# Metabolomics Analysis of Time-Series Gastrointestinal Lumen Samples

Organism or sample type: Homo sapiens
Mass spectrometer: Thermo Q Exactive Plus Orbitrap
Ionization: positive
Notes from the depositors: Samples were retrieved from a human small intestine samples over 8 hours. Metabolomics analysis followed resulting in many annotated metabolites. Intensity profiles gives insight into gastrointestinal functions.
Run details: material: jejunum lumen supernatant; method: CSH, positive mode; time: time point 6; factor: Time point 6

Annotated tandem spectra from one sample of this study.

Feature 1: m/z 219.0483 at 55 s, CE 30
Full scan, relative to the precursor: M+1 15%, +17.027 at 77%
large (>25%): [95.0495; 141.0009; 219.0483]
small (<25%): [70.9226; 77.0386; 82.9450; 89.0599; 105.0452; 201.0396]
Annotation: Composition C12H11O2S+; not identified further.
Peak formulas, by exact mass: 77.0386: C6H5+ (loss of C6H6O2S); 95.0495: C6H7O+ (loss of C6H4OS); 141.0009: C6H5O2S+ (loss of C6H6); 219.0483: precursor

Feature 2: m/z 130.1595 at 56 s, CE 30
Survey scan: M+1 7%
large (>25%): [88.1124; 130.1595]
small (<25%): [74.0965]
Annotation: Composition C8H20N+; not identified further. Class: Organonitrogen compounds.
Peak formulas, by exact mass: 74.0965: C4H12N+ (loss of C4H8); 88.1124: C5H14N+ (loss of C3H6); 130.1595: precursor

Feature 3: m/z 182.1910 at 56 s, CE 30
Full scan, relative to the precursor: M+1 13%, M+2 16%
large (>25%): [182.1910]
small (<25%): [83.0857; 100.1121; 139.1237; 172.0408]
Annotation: Composition C12H24N+; not identified further.
Peak formulas, by exact mass: 83.0857: C6H11+ (loss of C6H13N); 100.1121: C6H14N+ (loss of C6H10); 182.1910: precursor

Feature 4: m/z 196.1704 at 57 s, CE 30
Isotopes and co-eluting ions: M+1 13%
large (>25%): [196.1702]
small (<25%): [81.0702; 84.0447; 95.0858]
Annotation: Composition C12H22NO+; not identified further.
Peak formulas, by exact mass: 81.0702: C6H9+ (loss of C6H13NO); 84.0447: C4H6NO+ (loss of C8H16); 95.0858: C7H11+ (loss of C5H11NO); 196.1702: precursor

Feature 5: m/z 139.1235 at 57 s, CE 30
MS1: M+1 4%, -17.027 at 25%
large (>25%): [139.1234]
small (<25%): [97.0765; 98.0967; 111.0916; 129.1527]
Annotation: Composition C8H15N2+; not identified further.
Peak formulas, by exact mass: 97.0765: C5H9N2+ (loss of C3H6); 98.0967: C6H12N+ (loss of C2H3N); 111.0916: C6H11N2+ (loss of C2H4); 139.1234: precursor

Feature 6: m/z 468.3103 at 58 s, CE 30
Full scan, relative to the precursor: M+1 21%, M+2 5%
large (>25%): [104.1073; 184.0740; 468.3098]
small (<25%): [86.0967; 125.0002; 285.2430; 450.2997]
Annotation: Lipid: LPC 14:0 (C22H46NO7P, [M+H]+).
Peak formulas, by exact mass: 86.0967: C5H12N+; 104.1073: C5H14NO+; 125.0002: C2H6O4P+; 184.0740: C5H15NO4P+; 450.2997: C22H45NO6P+ (loss of H2O); 468.3098: precursor

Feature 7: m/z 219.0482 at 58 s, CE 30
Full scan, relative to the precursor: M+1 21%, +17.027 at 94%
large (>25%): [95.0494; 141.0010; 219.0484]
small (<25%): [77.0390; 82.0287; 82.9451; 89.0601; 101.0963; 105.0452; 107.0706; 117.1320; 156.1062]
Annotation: Composition C12H11O2S+; not identified further.
Peak formulas, by exact mass: 77.0390: C6H5+ (loss of C6H6O2S); 95.0494: C6H7O+ (loss of C6H4OS); 141.0010: C6H5O2S+ (loss of C6H6); 219.0484: precursor

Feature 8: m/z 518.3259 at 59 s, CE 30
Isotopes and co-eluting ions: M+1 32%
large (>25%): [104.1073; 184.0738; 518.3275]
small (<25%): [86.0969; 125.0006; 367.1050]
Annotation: [M+H]+ of LPC 18:3, C26H48NO7P (rule-based lipid annotation). The chain is known only by its carbons and double bonds.
Peak formulas, by exact mass: 86.0969: C5H12N+; 104.1073: C5H14NO+; 125.0006: C2H6O4P+; 184.0738: C5H15NO4P+; 518.3275: precursor

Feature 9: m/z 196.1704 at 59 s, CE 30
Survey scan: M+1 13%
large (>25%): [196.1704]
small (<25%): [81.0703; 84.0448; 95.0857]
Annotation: Composition C12H22NO+; not identified further.
Peak formulas, by exact mass: 81.0703: C6H9+ (loss of C6H13NO); 84.0448: C4H6NO+ (loss of C8H16); 95.0857: C7H11+ (loss of C5H11NO); 196.1704: precursor

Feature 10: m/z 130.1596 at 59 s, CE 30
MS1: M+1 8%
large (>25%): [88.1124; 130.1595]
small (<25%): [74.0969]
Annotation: Composition C8H20N+; not identified further. Class: Organonitrogen compounds.
Peak formulas, by exact mass: 74.0969: C4H12N+ (loss of C4H8); 88.1124: C5H14N+ (loss of C3H6); 130.1595: precursor

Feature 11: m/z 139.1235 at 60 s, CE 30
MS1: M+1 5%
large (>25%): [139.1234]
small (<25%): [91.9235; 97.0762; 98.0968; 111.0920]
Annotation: Composition C8H15N2+; not identified further.
Peak formulas, by exact mass: 97.0762: C5H9N2+ (loss of C3H6); 98.0968: C6H12N+ (loss of C2H3N); 111.0920: C6H11N2+ (loss of C2H4); 139.1234: precursor

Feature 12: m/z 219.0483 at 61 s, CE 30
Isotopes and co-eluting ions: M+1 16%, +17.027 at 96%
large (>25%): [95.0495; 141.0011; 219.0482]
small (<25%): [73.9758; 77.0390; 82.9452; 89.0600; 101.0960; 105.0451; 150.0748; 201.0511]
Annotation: Composition C12H11O2S+; not identified further. Class: Benzene and substituted derivatives.
Peak formulas, by exact mass: 77.0390: C6H5+ (loss of C6H6O2S); 95.0495: C6H7O+ (loss of C6H4OS); 141.0011: C6H5O2S+ (loss of C6H6); 219.0482: precursor
